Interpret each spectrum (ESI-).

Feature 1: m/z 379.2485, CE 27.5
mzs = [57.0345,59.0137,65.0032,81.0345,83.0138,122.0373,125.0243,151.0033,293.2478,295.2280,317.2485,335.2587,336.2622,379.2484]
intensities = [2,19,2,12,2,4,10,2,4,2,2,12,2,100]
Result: Peaks explained: 335.2587 C21H35O3-, 81.0345 C5H5O-, 59.0137 C2H3O2-. Likely formula C22H36O5 ([M-H]-, ion C22H35O5-).

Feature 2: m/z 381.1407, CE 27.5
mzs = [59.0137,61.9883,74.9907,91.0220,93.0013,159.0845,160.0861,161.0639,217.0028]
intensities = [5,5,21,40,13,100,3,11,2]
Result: No annotation.

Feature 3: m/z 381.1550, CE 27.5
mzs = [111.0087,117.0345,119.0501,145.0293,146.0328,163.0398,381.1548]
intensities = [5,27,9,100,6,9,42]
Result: Peaks explained: 145.0293 C9H5O2-, 117.0345 C8H5O-. Likely formula C19H26O8 ([M-H]-, ion C19H25O8-).

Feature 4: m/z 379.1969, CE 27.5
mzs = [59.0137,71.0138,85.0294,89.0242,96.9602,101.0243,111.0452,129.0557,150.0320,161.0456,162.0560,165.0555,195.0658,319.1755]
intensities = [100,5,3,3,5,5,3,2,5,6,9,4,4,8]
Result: Level 3: related to the [M+CH3COO]- ion of 2-(hydroxymethyl)-6-[[(1R,4S)-2,2,4-trimethyl-3-oxabicyclo[2.2.2]octan-5-yl]oxy]oxane-3,4,5-triol, CC1(C)OC2(C)CCC1CC2OC1OC(CO)C(O)C(O)C1O, with -C (-12.0000 Da). That gives C15H28O7 ([M+CH3COO]-). Treat the relationship as a lead only.

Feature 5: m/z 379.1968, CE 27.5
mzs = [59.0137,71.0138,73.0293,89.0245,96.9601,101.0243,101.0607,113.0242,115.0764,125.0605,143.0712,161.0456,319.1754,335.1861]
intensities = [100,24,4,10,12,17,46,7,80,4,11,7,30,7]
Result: Main product ions: 115.0764 C6H11O2-, 59.0137 C2H3O2-. Composition C17H31O9-; not identified further.

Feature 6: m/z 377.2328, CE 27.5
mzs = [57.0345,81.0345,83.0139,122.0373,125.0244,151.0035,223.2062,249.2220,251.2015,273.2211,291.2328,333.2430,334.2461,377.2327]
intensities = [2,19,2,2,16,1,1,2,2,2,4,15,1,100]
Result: Peaks explained: 333.2430 C21H33O3-, 125.0244 C6H5O3-, 81.0345 C5H5O-. Likely formula C22H34O5 ([M-H]-, ion C22H33O5-). Likely class: Organooxygen compounds.

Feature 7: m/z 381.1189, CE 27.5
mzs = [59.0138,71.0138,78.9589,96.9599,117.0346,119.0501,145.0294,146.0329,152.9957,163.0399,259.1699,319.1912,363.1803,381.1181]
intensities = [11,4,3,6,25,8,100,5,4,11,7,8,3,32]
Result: Fragment formulas: 163.0399 C9H7O3-, 145.0294 C9H5O2-, 117.0346 C8H5O-. Likely formula C18H22O9 ([M-H]-, ion C18H21O9-).

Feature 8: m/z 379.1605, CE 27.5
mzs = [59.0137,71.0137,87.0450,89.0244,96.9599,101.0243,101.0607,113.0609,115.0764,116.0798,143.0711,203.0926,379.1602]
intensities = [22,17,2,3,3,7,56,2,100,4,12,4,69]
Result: Peaks explained: 115.0764 C6H11O2-, 101.0607 C5H9O2-. Composition C16H27O10-; not identified further.

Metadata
Source given for the study: Salix chienii
Mass spectrometer: Q Exactive
Study: Reference metabolome of Salix chienii, several tissues, redundant spectra removed
